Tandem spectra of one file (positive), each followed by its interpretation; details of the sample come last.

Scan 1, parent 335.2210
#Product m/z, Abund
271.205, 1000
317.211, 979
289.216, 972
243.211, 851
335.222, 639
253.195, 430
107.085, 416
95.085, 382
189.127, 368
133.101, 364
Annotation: The ion is C20H31O4+. (p = 1.00). tR 235 s.
Peak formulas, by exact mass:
95.085 = C7H11+
107.085 = C8H11+
133.101 = C10H13+
189.127 = C13H17O+
243.211 = C18H27+ loss of C2H4O4
253.195 = C19H25+ loss of CH6O4
271.205 = C19H27O+ loss of CH2O2 + H2O
289.216 = C19H29O2+ loss of CH2O2
317.211 = C20H29O3+ loss of H2O
335.222 = C20H31O4+ precursor

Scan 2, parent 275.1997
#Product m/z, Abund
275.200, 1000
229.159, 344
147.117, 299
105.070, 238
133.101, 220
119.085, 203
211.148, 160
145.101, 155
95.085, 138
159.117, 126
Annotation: The ion is C18H27O2+. (p = 1.00). tR 237 s.
Peak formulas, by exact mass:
95.085 = C7H11+
105.070 = C8H9+
119.085 = C9H11+
133.101 = C10H13+
145.101 = C11H13+
147.117 = C11H15+
159.117 = C12H15+
211.148 = C16H19+ loss of C2H8O2
229.159 = C16H21O+ loss of C2H6O
275.200 = C18H27O2+ precursor

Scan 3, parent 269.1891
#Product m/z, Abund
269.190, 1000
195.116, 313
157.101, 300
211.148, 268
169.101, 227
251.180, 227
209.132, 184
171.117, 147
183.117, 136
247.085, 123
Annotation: The ion is C19H25O+. (p = 1.00). tR 238 s.
Peak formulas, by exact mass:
157.101 = C12H13+
169.101 = C13H13+
171.117 = C13H15+ loss of C6H10O
183.117 = C14H15+ loss of C5H10O
195.116 = C15H15+ loss of C4H10O
209.132 = C16H17+ loss of C3H8O
211.148 = C16H19+ loss of C3H6O
251.180 = C19H23+ loss of H2O
269.190 = C19H25O+ precursor

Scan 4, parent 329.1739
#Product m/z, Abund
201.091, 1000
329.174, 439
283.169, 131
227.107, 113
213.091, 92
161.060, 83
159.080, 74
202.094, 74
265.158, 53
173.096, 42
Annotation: Level 3: related to the [M+H]+ ion of 1,4a-dimethyl-9-oxo-7-propan-2-yl-3,4,10,10a-tetrahydro-2H-phenanthrene-1-carboxylic acid, CC(C)c1ccc2c(c1)C(=O)CC1C(C)(C(=O)O)CCCC21C, with +O -H2 (+13.9793 Da). 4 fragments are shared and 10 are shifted. So [M+H]+ of C20H24O4. Most simply CH2 oxidized to a carbonyl, position undetermined. The link is tentative. tR 238 s.
Peak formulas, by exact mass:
161.060 = C10H9O2+
173.096 = C12H13O+
201.091 = C13H13O2+
213.091 = C14H13O2+
227.107 = C15H15O2+
265.158 = C19H21O+ loss of CH2O2 + H2O
283.169 = C19H23O2+ loss of CH2O2
329.174 = C20H25O4+ precursor

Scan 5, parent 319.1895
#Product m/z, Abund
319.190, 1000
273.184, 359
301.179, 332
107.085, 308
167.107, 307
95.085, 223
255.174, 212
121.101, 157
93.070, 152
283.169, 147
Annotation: The ion is C19H27O4+. (p = 1.00). tR 239 s.
Peak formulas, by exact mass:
93.070 = C7H9+
95.085 = C7H11+
107.085 = C8H11+
121.101 = C9H13+
167.107 = C10H15O2+
255.174 = C18H23O+ loss of CH2O2 + H2O
273.184 = C18H25O2+ loss of CH2O2
283.169 = C19H23O2+ loss of 2 H2O
301.179 = C19H25O3+ loss of H2O
319.190 = C19H27O4+ precursor

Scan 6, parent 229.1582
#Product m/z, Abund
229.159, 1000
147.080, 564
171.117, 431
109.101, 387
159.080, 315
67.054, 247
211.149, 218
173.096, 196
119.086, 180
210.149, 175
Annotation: The ion is C16H21O+. Possibly formed in the source. (p = 1.00). tR 240 s.
Peak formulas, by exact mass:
67.054 = C5H7+
109.101 = C8H13+
119.086 = C9H11+
147.080 = C10H11O+ loss of C6H10
159.080 = C11H11O+ loss of C5H10
171.117 = C13H15+ loss of C3H6O
173.096 = C12H13O+ loss of C4H8
211.149 = C16H19+ loss of H2O
229.159 = C16H21O+ precursor

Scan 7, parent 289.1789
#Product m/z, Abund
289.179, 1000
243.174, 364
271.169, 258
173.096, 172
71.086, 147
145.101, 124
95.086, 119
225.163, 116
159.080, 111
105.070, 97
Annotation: The ion is C18H25O3+. (p = 0.99). tR 240 s.
Peak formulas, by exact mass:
71.086 = C5H11+
95.086 = C7H11+
105.070 = C8H9+
145.101 = C11H13+
159.080 = C11H11O+
173.096 = C12H13O+
225.163 = C17H21+ loss of CH2O2 + H2O
243.174 = C17H23O+ loss of CH2O2
271.169 = C18H23O2+ loss of H2O
289.179 = C18H25O3+ precursor

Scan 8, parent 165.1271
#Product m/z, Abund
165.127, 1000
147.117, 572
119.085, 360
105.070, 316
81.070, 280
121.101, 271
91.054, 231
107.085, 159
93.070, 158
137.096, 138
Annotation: The ion is C11H17O+. (p = 1.00). tR 244 s.
Peak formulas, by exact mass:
81.070 = C6H9+ loss of C5H8O
91.054 = C7H7+ loss of C4H10O
93.070 = C7H9+ loss of C4H8O
105.070 = C8H9+ loss of C3H8O
107.085 = C8H11+ loss of C3H6O
119.085 = C9H11+ loss of C2H6O
121.101 = C9H13+ loss of C2H4O
137.096 = C9H13O+ loss of C2H4
147.117 = C11H15+ loss of H2O
165.127 = C11H17O+ precursor

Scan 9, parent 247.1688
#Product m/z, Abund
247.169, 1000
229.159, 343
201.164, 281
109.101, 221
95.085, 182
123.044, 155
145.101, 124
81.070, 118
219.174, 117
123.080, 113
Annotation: The ion is C16H23O2+. (p = 1.00). tR 244 s.
Peak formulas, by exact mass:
81.070 = C6H9+
95.085 = C7H11+
109.101 = C8H13+
123.044 = C7H7O2+
123.080 = C8H11O+
145.101 = C11H13+
201.164 = C15H21+ loss of CH2O2
219.174 = C15H23O+ loss of CO
229.159 = C16H21O+ loss of H2O
247.169 = C16H23O2+ precursor

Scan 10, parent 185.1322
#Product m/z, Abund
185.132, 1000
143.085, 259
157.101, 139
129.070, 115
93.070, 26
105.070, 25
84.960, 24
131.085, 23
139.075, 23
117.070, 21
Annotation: The ion is C14H17+. (p = 1.00). tR 248 s.
Peak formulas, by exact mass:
93.070 = C7H9+ loss of C7H8
105.070 = C8H9+ loss of C6H8
117.070 = C9H9+ loss of C5H8
129.070 = C10H9+ loss of C4H8
131.085 = C10H11+ loss of C4H6
143.085 = C11H11+ loss of C3H6
157.101 = C12H13+ loss of C2H4
185.132 = C14H17+ precursor

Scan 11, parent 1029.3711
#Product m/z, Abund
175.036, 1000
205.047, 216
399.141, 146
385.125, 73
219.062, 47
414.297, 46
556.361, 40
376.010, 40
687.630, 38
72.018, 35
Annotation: Not annotated. tR 248 s.

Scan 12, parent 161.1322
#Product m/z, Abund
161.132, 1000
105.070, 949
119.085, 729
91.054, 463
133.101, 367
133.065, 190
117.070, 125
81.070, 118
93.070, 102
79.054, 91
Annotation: The ion is C12H17+. (p = 0.99). tR 249 s.
Peak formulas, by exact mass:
79.054 = C6H7+ loss of C6H10
81.070 = C6H9+ loss of C6H8
91.054 = C7H7+ loss of C5H10
93.070 = C7H9+ loss of C5H8
105.070 = C8H9+ loss of C4H8
117.070 = C9H9+ loss of C3H8
119.085 = C9H11+ loss of C3H6
133.101 = C10H13+ loss of C2H4
161.132 = C12H17+ precursor

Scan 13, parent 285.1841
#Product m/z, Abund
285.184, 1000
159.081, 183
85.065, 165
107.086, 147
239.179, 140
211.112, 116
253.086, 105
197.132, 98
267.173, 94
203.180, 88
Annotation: The ion is C19H25O2+. (p = 1.00). tR 251 s.
Peak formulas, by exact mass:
85.065 = C5H9O+
107.086 = C8H11+
159.081 = C11H11O+
197.132 = C15H17+ loss of C4H8O2
203.180 = C15H23+ loss of C4H2O2
211.112 = C15H15O+ loss of C4H10O
239.179 = C18H23+ loss of CH2O2
285.184 = C19H25O2+ precursor

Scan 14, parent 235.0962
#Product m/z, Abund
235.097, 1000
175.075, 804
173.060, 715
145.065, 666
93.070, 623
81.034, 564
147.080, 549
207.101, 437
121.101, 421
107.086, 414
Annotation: The ion is C13H15O4+. (p = 1.00). tR 251 s.
Peak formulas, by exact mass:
81.034 = C5H5O+
93.070 = C7H9+
107.086 = C8H11+
121.101 = C9H13+
145.065 = C10H9O+ loss of C3H6O3
147.080 = C10H11O+ loss of C3H4O3
173.060 = C11H9O2+ loss of C2H6O2
175.075 = C11H11O2+ loss of C2H4O2
207.101 = C12H15O3+ loss of CO
235.097 = C13H15O4+ precursor

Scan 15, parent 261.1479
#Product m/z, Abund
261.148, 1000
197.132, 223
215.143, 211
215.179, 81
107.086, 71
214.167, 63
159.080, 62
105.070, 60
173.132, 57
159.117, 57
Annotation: The ion is C16H21O3+. (p = 1.00). tR 254 s.
Peak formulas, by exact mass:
105.070 = C8H9+
107.086 = C8H11+
159.080 = C11H11O+
159.117 = C12H15+
173.132 = C13H17+ loss of C3H4O3
197.132 = C15H17+ loss of CH2O2 + H2O
215.143 = C15H19O+ loss of CH2O2
261.148 = C16H21O3+ precursor

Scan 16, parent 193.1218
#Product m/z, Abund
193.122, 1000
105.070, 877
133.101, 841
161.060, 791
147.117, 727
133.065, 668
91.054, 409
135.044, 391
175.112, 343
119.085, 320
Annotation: The ion is C12H17O2+. (p = 1.00). tR 254 s.
Peak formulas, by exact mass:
91.054 = C7H7+
105.070 = C8H9+ loss of C4H8O2
119.085 = C9H11+ loss of C3H6O2
133.065 = C9H9O+ loss of C3H8O
133.101 = C10H13+ loss of C2H4O2
135.044 = C8H7O2+ loss of C4H10
147.117 = C11H15+ loss of CH2O2
175.112 = C12H15O+ loss of H2O
193.122 = C12H17O2+ precursor

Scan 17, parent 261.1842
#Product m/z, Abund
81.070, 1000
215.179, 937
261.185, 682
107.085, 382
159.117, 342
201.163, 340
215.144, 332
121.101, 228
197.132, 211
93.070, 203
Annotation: The ion is C17H25O2+. (p = 1.00). tR 257 s.
Peak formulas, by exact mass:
81.070 = C6H9+
93.070 = C7H9+
107.085 = C8H11+
121.101 = C9H13+
159.117 = C12H15+
197.132 = C15H17+ loss of C2H8O2
201.163 = C15H21+ loss of C2H4O2
215.179 = C16H23+ loss of CH2O2
261.185 = C17H25O2+ precursor

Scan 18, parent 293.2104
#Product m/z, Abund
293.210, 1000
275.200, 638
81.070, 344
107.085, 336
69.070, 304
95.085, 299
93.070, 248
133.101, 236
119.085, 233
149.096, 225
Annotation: Ion C18H29O3+, likely [M+H]+ of C18H28O3; structure open. (p = 0.79). tR 257 s.
Peak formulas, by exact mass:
69.070 = C5H9+
81.070 = C6H9+
93.070 = C7H9+
95.085 = C7H11+
107.085 = C8H11+
119.085 = C9H11+
133.101 = C10H13+
149.096 = C10H13O+
275.200 = C18H27O2+ loss of H2O
293.210 = C18H29O3+ precursor

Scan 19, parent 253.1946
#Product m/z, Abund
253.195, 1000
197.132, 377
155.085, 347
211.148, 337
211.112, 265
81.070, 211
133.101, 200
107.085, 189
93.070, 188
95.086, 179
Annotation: The ion is C19H25+. (p = 1.00). tR 258 s.
Candidates, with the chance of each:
Dehydroepiandrosterone, CC12CCC3C(CC=C4CC(O)CCC43C)C1CCC2=O as [M+H-2H2O]+ 17%
C=C1CCCC2(C)c3ccc(C(C)C)cc3C(O)CC12 as [M+H-H2O]+ 7%
CC(C)c1ccc2c(c1)CCC1C(O)(CO)CCCC21C as [M+H-2H2O]+ 4%
8-(4-propan-2-ylphenyl)tricyclo[5.2.1.02,6]decan-8-ol, CC(C)c1ccc(C2(O)CC3CC2C2CCCC32)cc1 as [M+H-H2O]+ 4%
none of these 68%
Peak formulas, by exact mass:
81.070 = C6H9+
93.070 = C7H9+
95.086 = C7H11+
107.085 = C8H11+
133.101 = C10H13+
155.085 = C12H11+ loss of C7H14
197.132 = C15H17+ loss of C4H8
211.148 = C16H19+ loss of C3H6
253.195 = C19H25+ precursor

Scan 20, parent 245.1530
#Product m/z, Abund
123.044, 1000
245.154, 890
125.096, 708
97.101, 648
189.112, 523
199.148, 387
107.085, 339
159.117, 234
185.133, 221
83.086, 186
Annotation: The ion is C16H21O2+. (p = 0.99). tR 259 s.
Peak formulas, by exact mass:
83.086 = C6H11+
97.101 = C7H13+
107.085 = C8H11+
123.044 = C7H7O2+
125.096 = C8H13O+
159.117 = C12H15+ loss of C4H6O2
185.133 = C14H17+ loss of C2H4O2
199.148 = C15H19+ loss of CH2O2
245.154 = C16H21O2+ precursor

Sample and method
Acquired on: Q Exactive
Preparation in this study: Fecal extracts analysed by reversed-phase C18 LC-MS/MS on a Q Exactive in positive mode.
Run type: medium control
Data set: ONR Primary - Rat - fecal
Tags: ONR, Stool, metabolomics, sleep, GNPS
